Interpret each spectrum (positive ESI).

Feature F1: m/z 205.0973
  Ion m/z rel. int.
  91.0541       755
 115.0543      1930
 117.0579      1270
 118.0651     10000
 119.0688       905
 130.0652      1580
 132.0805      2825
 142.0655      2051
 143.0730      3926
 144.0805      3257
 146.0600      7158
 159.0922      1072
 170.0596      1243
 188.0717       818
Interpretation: Putatively Tryptophan (C11H12N2O2, [M+H]+): c1cccc2c(CC(N)C(=O)O)c[nH]c12 Isomers are not excluded. RT 50 s.
Annotated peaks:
m/z 91.0541 C7H7+ (C4H6N2O2 lost)
m/z 115.0543 C9H7+ (C2H6N2O2 lost)
m/z 117.0579 C8H7N+•
m/z 118.0651 C8H8N+ (C3H5NO2 lost)
m/z 130.0652 C9H8N+ indolylmethyl (quinolinium)
m/z 132.0805 C9H10N+ (C2H3NO2 lost)
m/z 142.0655 C10H8N+ (CH5NO2 lost)
m/z 143.0730 C10H9N+•
m/z 144.0805 C10H10N+ (CH3NO2 lost)
m/z 146.0600 C9H8NO+ (C2H5NO lost)
m/z 159.0922 C10H11N2+ tryptophan immonium
m/z 170.0596 C11H8NO+ (H2O + NH3 lost)

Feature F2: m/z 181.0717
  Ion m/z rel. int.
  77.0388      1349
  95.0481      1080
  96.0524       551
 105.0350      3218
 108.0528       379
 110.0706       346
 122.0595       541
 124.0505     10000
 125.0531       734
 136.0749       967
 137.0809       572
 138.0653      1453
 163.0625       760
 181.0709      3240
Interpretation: Likely formula C7H8N4O2 ([M+H]+, ion C7H9N4O2+). Estimated probability 0.94. RT 30 s.
Chance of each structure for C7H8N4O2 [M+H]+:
Theophylline, Cn1c(=O)c2[nH]cnc2n(C)c1=O: 11%
Paraxanthine, Cn1c(O)nc2ncn(C)c2c1=O: 7%
not listed: 82%
Annotated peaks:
m/z 95.0481 C4H5N3+•
m/z 124.0505 C5H6N3O+ (C2H3NO lost)
m/z 138.0653 C6H8N3O+ (HNCO lost)
m/z 181.0709 C7H9N4O2+ (precursor)

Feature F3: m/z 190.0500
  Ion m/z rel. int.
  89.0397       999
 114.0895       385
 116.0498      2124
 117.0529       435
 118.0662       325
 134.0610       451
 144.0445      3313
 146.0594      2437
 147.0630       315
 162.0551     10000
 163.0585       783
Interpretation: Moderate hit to Kynurenic acid, O=C(O)c1cc(=O)c2ccccc2[nH]1; C10H7NO3 as [M+H]+. The formula is firmer than the structure. Ambiguous: 1-oxo-1,2-dihydroisoquinoline-3-carboxylic acid (O=C(O)c1cc2ccccc2c(=O)[nH]1) fits too. RT 68 s.
Annotated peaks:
m/z 116.0498 C8H6N+ (C2H2O3 lost)
m/z 134.0610 C8H8NO+ (C2O2 lost)
m/z 144.0445 C9H6NO+ (CH2O2 lost)
m/z 162.0551 C9H8NO2+ (CO lost)

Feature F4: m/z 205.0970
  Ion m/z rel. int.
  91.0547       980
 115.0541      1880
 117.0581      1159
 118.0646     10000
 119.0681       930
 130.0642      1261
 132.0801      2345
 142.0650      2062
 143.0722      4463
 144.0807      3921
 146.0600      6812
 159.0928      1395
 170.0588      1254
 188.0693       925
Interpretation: [M+H]+ of Tryptophan (C11H12N2O2); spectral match. NC(Cc1c[nH]c2ccccc12)C(=O)O Regioisomers cannot be ruled out by MS2. Class: Organoheterocyclic compounds > Indoles and derivatives. RT 38 s.
Annotated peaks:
m/z 91.0547 C7H7+ (C4H6N2O2 lost)
m/z 115.0541 C9H7+ (C2H6N2O2 lost)
m/z 117.0581 C8H7N+•
m/z 118.0646 C8H8N+ (C3H5NO2 lost)
m/z 130.0642 C9H8N+ indolylmethyl (quinolinium)
m/z 132.0801 C9H10N+ (C2H3NO2 lost)
m/z 142.0650 C10H8N+ (CH5NO2 lost)
m/z 143.0722 C10H9N+•
m/z 144.0807 C10H10N+ (CH3NO2 lost)
m/z 146.0600 C9H8NO+ (C2H5NO lost)

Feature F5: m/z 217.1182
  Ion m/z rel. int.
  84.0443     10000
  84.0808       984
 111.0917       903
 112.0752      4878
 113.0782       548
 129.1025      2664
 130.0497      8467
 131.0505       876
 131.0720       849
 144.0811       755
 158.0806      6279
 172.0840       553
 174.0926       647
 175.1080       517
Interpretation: Likely formula C9H16N2O4 ([M+H]+, ion C9H17N2O4+). Likely class: Carboxylic acids and derivatives. Estimated probability 0.98. RT 27 s.
Chance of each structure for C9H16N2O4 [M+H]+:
N-acetyltheanine, CCNC(=O)CCC(NC(C)=O)C(=O)O: 21%
not listed: 79%
Annotated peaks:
m/z 84.0443 C4H6NO+ (C5H11NO3 lost)
m/z 84.0808 C5H10N+ (C4H7NO4 lost)
m/z 111.0917 C6H11N2+ (C3H6O4 lost)
m/z 112.0752 C6H10NO+ (C3H7NO3 lost)
m/z 129.1025 C6H13N2O+ (C3H4O3 lost)
m/z 130.0497 C5H8NO3+ (C4H9NO lost)
m/z 158.0806 C7H12NO3+ (C2H5NO lost)
m/z 175.1080 C7H15N2O3+ (C2H2O lost)

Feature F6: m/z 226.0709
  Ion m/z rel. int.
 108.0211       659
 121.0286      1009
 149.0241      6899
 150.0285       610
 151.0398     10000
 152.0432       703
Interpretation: The ion is C10H12NO5+. Likely class: Carboxylic acids and derivatives. Estimated probability 0.99. RT 54 s.
Annotated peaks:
m/z 121.0286 C7H5O2+ (C3H7NO3 lost)
m/z 149.0241 C8H5O3+ (C2H7NO2 lost)
m/z 151.0398 C8H7O3+ (C2H5NO2 lost)

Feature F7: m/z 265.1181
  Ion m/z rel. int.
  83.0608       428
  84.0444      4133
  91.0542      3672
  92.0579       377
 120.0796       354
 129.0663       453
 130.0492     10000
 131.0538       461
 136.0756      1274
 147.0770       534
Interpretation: Neutral formula C13H16N2O4 ([M+H]+); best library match Phenylacetylglutamine, SMILES O=C(N)CCC(NC(=O)Cc1ccccc1)C(=O)O. Compound class: Organic acids and derivatives / Carboxylic acids and derivatives. RT 88 s.
Annotated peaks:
m/z 83.0608 C4H7N2+ (C9H10O4 lost)
m/z 84.0444 C4H6NO+ (C9H11NO3 lost)
m/z 91.0542 C7H7+ benzyl/tropylium
m/z 129.0663 C5H9N2O2+ (C8H8O2 lost)
m/z 130.0492 C5H8NO3+ (C8H9NO lost)
m/z 136.0756 C8H10NO+ (C5H7NO3 lost)
m/z 147.0770 C5H11N2O3+ (C8H6O lost)

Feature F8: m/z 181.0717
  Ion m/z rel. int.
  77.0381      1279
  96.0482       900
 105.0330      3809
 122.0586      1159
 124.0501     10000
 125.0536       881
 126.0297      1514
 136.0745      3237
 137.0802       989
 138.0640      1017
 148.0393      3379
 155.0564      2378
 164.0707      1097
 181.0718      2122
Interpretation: Likely formula C7H8N4O2 ([M+H]+, ion C7H9N4O2+). Estimated probability 0.92. RT 26 s.
Chance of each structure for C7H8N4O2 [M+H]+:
Theophylline, Cn1c(=O)c2[nH]cnc2n(C)c1=O: 11%
Paraxanthine, Cn1c(O)nc2ncn(C)c2c1=O: 7%
not listed: 82%
Annotated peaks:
m/z 122.0586 C5H6N4+•
m/z 124.0501 C5H6N3O+ (C2H3NO lost)
m/z 126.0297 C4H4N3O2+ (C3H5N lost)
m/z 136.0745 C6H8N4+•
m/z 155.0564 C5H7N4O2+ (C2H2 lost)
m/z 181.0718 C7H9N4O2+ (precursor)

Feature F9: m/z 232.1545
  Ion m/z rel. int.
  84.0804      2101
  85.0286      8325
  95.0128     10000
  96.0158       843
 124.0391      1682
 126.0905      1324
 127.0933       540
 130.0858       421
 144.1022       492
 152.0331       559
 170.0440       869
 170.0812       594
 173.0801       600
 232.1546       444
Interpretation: CAR 4:0, C11H21NO4, [M+H]+; acylcarnitine by its class-specific fragments. RT 34 s.
Annotated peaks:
m/z 84.0804 C5H10N+ (C6H12O4 lost)
m/z 85.0286 C4H5O2+ (C7H17NO2 lost)
m/z 95.0128 C5H3O2+ (C6H19NO2 lost)
m/z 124.0391 C6H6NO2+ (C5H16O2 lost)
m/z 126.0905 C7H12NO+ (C4H10O3 lost)
m/z 130.0858 C6H12NO2+ (C5H10O2 lost)
m/z 144.1022 C7H14NO2+ (C4H8O2 lost)
m/z 170.0812 C8H12NO3+ (C3H10O lost)
m/z 173.0801 C8H13O4+ (C3H9N lost)
m/z 232.1546 C11H22NO4+ (precursor)

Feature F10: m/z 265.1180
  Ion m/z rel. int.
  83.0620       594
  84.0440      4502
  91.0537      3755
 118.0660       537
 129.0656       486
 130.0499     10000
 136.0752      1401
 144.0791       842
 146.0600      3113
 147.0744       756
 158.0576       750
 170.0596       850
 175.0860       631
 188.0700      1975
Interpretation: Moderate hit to Phenylacetylglutamine, c1ccccc1CC(=O)NC(CCC(N)=O)C(=O)O; C13H16N2O4 as [M+H]+. The formula is firmer than the structure. (Carboxylic acids and derivatives). RT 57 s.
Annotated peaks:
m/z 84.0440 C4H6NO+ (C9H11NO3 lost)
m/z 91.0537 C7H7+ (C6H10N2O4 lost)
m/z 129.0656 C5H9N2O2+ (C8H8O2 lost)
m/z 130.0499 C5H8NO3+ (C8H9NO lost)
m/z 136.0752 C8H10NO+ (C5H7NO3 lost)

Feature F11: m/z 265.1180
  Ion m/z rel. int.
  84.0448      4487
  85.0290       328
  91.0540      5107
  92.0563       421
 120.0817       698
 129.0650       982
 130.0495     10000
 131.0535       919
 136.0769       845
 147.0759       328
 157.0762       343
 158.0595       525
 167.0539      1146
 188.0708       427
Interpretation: [M+H]+ of C13H16N2O4. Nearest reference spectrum Phenylacetylglutamine, NC(=O)CCC(NC(=O)Cc1ccccc1)C(=O)O; the fit is partial, so an isomer is as likely. RT 28 s.
Annotated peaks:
m/z 84.0448 C4H6NO+ (C9H11NO3 lost)
m/z 91.0540 C7H7+ (C6H10N2O4 lost)
m/z 129.0650 C5H9N2O2+ (C8H8O2 lost)
m/z 130.0495 C5H8NO3+ (C8H9NO lost)
m/z 147.0759 C5H11N2O3+ (C8H6O lost)

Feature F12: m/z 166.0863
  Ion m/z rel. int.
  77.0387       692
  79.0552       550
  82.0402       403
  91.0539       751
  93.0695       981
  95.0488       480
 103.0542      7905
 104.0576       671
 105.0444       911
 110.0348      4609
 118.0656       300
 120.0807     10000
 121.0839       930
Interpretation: Best structure, with high confidence: Phenylalanine, NC(Cc1ccccc1)C(=O)O (C9H11NO2, [M+H]+). Estimated probability 0.91. RT 32 s.
Chance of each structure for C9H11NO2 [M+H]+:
Phenylalanine, NC(Cc1ccccc1)C(=O)O: 91%
not listed: 9%
Annotated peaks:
m/z 77.0387 C6H5+ phenyl
m/z 79.0552 C6H7+ (C3H5NO2 lost)
m/z 91.0539 C7H7+ benzyl/tropylium
m/z 93.0695 C7H9+ (C2H3NO2 lost)
m/z 95.0488 C6H7O+ (C3H5NO lost)
m/z 103.0542 C8H7+ (CH5NO2 lost)
m/z 120.0807 C8H10N+ phenylalanine immonium

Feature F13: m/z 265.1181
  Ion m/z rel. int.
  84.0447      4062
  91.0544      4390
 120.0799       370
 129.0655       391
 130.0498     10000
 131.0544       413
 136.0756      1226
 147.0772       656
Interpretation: [M+H]+ of Phenylacetylglutamine (C13H16N2O4); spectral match. NC(=O)CCC(NC(=O)Cc1ccccc1)C(=O)O Stereochemistry is not determined. Belongs to Organic acids and derivatives > Carboxylic acids and derivatives. RT 90 s.
Annotated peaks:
m/z 84.0447 C4H6NO+ (C9H11NO3 lost)
m/z 91.0544 C7H7+ benzyl/tropylium
m/z 129.0655 C5H9N2O2+ (C8H8O2 lost)
m/z 130.0498 C5H8NO3+ (C8H9NO lost)
m/z 136.0756 C8H10NO+ (C5H7NO3 lost)
m/z 147.0772 C5H11N2O3+ (C8H6O lost)

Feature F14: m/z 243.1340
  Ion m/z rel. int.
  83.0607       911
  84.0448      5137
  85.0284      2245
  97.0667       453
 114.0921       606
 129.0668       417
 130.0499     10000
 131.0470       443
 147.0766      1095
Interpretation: Likely formula C11H18N2O4 ([M+H]+, ion C11H19N2O4+). Likely class: Carboxylic acids and derivatives. Estimated probability 0.98. RT 101 s.
Chance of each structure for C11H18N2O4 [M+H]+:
5-amino-2-(hex-2-enoylamino)-5-oxopentanoic acid, CCCC=CC(=O)NC(CCC(N)=O)C(=O)O (in silico): 19%
not listed: 81%
Annotated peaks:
m/z 83.0607 C4H7N2+ (C7H12O4 lost)
m/z 84.0448 C4H6NO+ (C7H13NO3 lost)
m/z 85.0284 C4H5O2+ (C7H14N2O2 lost)
m/z 114.0921 C6H12NO+ (C5H7NO3 lost)
m/z 129.0668 C5H9N2O2+ (C6H10O2 lost)
m/z 130.0499 C5H8NO3+ (C6H11NO lost)
m/z 147.0766 C5H11N2O3+ (C6H8O lost)

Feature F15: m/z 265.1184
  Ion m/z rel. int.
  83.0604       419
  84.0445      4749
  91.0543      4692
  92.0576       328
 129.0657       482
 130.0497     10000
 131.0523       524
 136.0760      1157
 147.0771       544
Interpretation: Neutral formula C13H16N2O4 ([M+H]+); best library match Phenylacetylglutamine, SMILES NC(=O)CCC(NC(=O)Cc1ccccc1)C(=O)O. RT 101 s.
Annotated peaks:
m/z 83.0604 C4H7N2+ (C9H10O4 lost)
m/z 84.0445 C4H6NO+ (C9H11NO3 lost)
m/z 91.0543 C7H7+ benzyl/tropylium
m/z 129.0657 C5H9N2O2+ (C8H8O2 lost)
m/z 130.0497 C5H8NO3+ (C8H9NO lost)
m/z 136.0760 C8H10NO+ (C5H7NO3 lost)
m/z 147.0771 C5H11N2O3+ (C8H6O lost)

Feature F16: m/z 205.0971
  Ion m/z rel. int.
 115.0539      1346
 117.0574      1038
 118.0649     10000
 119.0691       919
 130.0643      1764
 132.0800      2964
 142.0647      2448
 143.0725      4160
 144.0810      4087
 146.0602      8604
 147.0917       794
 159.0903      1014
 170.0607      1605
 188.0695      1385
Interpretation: C11H12N2O2, seen as [M+H]+. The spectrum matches Tryptophan, c12ccccc1[nH]cc2CC(N)C(=O)O (MSI level 2). Belongs to Organoheterocyclic compounds / Indoles and derivatives. RT 37 s.
Annotated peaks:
m/z 115.0539 C9H7+ (C2H6N2O2 lost)
m/z 117.0574 C8H7N+•
m/z 118.0649 C8H8N+ (C3H5NO2 lost)
m/z 130.0643 C9H8N+ indolylmethyl (quinolinium)
m/z 132.0800 C9H10N+ (C2H3NO2 lost)
m/z 142.0647 C10H8N+ (CH5NO2 lost)
m/z 143.0725 C10H9N+•
m/z 144.0810 C10H10N+ (CH3NO2 lost)
m/z 146.0602 C9H8NO+ (C2H5NO lost)
m/z 170.0607 C11H8NO+ (H2O + NH3 lost)

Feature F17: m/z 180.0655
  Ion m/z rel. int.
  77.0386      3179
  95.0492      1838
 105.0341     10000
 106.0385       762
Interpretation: The ion is C9H10NO3+. Likely class: Benzene and substituted derivatives. Estimated probability 1.00. RT 89 s.
Annotated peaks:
m/z 77.0386 C6H5+ (C3H5NO3 lost)
m/z 95.0492 C6H7O+ (C3H3NO2 lost)
m/z 105.0341 C7H5O+ (C2H5NO2 lost)

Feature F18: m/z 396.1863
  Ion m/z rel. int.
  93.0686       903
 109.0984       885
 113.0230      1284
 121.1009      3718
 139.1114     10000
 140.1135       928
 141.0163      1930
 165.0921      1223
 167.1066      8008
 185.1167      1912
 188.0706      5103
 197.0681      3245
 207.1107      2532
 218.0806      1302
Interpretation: The ion is C16H30NO10+. Estimated probability 0.93. RT 49 s.
Annotated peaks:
m/z 113.0230 C5H5O3+
m/z 121.1009 C9H13+
m/z 139.1114 C9H15O+
m/z 167.1066 C10H15O2+
m/z 185.1167 C10H17O3+
m/z 188.0706 C11H10NO2+
m/z 197.0681 C9H11NO4+•

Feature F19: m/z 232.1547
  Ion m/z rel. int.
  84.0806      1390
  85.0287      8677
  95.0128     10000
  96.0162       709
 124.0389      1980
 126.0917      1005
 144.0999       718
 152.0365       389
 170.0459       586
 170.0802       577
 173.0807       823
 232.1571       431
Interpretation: The ion is C11H22NO4+. Estimated probability 1.00. RT 35 s.
Annotated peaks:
m/z 84.0806 C5H10N+ (C6H12O4 lost)
m/z 85.0287 C4H5O2+ (C7H17NO2 lost)
m/z 95.0128 C5H3O2+ (C6H19NO2 lost)
m/z 124.0389 C6H6NO2+ (C5H16O2 lost)
m/z 126.0917 C7H12NO+ (C4H10O3 lost)
m/z 170.0802 C8H12NO3+ (C3H10O lost)
m/z 173.0807 C8H13O4+ (C3H9N lost)
m/z 232.1571 C11H22NO4+ (precursor)

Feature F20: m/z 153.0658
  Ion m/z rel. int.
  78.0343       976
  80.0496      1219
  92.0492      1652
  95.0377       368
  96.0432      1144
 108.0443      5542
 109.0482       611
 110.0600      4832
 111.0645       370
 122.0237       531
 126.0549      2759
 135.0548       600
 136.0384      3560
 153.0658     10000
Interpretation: Formula C7H8N2O2, ion [M+H]+. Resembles N1-Methyl-2-pyridone-5-carboxamide (Cn1cc(C(=N)O)ccc1=O) but not peak for peak; possibly an isomer. Compound class: Organoheterocyclic compounds / Pyridines and derivatives. RT 24 s.
Annotated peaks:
m/z 78.0343 C5H4N+ (C2H5NO2 lost)
m/z 80.0496 C5H6N+ (C2H3NO2 lost)
m/z 92.0492 C6H6N+ (CH3NO2 lost)
m/z 108.0443 C6H6NO+ (CH3NO lost)
m/z 110.0600 C6H8NO+ (HNCO lost)
m/z 122.0237 C6H4NO2+ (CH5N lost)
m/z 135.0548 C7H7N2O+ (H2O lost)
m/z 136.0384 C7H6NO2+ (NH3 lost)

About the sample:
Organism: Homo sapiens
MS platform: maXis
Run details: material: urine; treatment: storage in freezer for 3 months
Study: Urine Storage Study 5.16.22
Tags: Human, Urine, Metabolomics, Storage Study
